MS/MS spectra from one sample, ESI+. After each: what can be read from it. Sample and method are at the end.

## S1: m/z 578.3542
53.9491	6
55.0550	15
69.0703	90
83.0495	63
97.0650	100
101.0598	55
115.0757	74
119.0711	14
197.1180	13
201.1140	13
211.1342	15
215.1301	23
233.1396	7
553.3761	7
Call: Composition C28H52NO11+; not identified further. Estimated probability 0.96. It comes off at 9.3 min.

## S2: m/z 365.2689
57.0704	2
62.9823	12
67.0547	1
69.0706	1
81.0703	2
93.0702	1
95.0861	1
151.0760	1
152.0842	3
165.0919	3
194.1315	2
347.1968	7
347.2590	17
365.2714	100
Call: Main product ions: 347.2590 C22H35O3+, 165.0919 C10H13O2+, 81.0703 C6H9+, 57.0704 C4H9+. Composition C22H37O4+; not identified further. Estimated probability 0.99. It comes off at 9.4 min.
Chance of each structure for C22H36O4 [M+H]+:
2,4-dihydroxy-6-pentadecylbenzoic acid, CCCCCCCCCCCCCCCc1cc(O)cc(O)c1C(=O)O 0.06
6-dodecanoyl-2,2,4,4-tetramethylcyclohexane-1,3,5-trione, CCCCCCCCCCCC(=O)C1C(=O)C(C)(C)C(=O)C(C)(C)C1=O 0.06
not listed 0.88

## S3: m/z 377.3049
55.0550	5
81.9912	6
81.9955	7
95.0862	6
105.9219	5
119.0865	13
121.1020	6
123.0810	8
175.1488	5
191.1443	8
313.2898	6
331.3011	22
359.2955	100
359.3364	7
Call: Composition C24H41O3+; not identified further. Estimated probability 0.99. It comes off at 9.5 min.

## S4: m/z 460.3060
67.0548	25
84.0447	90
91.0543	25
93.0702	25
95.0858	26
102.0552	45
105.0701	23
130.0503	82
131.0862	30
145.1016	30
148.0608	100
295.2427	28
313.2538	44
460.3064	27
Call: Ion C27H42NO5+, likely [M+H]+ of C27H41NO5; structure open. Estimated probability 0.91. It comes off at 9.7 min.

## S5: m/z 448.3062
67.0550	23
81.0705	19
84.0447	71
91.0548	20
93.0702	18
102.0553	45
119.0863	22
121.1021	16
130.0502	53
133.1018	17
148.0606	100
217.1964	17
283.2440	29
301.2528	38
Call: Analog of FA 16:3 amide of glutamic acid; mass difference +68.0626, +C5H8. Formula C26H41NO5, [M+H]+. The link is tentative. It comes off at 9.7 min.

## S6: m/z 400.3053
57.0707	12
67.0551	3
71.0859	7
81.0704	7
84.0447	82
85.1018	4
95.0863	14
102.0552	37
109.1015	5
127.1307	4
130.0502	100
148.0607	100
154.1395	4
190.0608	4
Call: Fragments: 148.0607 C5H10NO4+, 130.0502 C5H8NO3+, 102.0552 C4H8NO2+, 95.0863 C7H11+, 84.0447 C4H6NO+, 81.0704 C6H9+. Level 2: C22H41NO5 | [M+H]+ | CCCCCCCCCCCCCCCCC(=O)NC(CCC(=O)O)C(=O)O Chain isomers are possible. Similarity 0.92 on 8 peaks. It comes off at 9.7 min.

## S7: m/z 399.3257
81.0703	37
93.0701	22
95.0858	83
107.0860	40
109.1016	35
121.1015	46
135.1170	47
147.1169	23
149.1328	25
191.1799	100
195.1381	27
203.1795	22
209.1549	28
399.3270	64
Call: Main product ions: 191.1799 C14H23+, 95.0858 C7H11+. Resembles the [M+H-2H2O]+ spectrum of Obeticholic acid (CCC1C(O)C2C3CCC(C(C)CCC(=O)O)C3(C)CCC2C2(C)CCC(O)CC12, m/z 385.3101); the precursor differs by +CH2. That gives C27H43O2+. Likely change: one more CH2 (methylated form or homolog). The scaffold is a hypothesis. It comes off at 9.8 min.

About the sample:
Species: Cyanobacteria
MS platform: Q Exactive
Preparation in this study: Crude extract and SPE fractions of cyanobacterium; C18 Kinetex 100 x 2.1 mm 1.6 um column; Q Exactive positive mode data-dependent MS2 with varying top-N; 5 uL injection.
Method: Q Exactive positive, data-dependent top 4
Data set: Cyanobacteria 2286 metabolomics on Q Exactive
Repository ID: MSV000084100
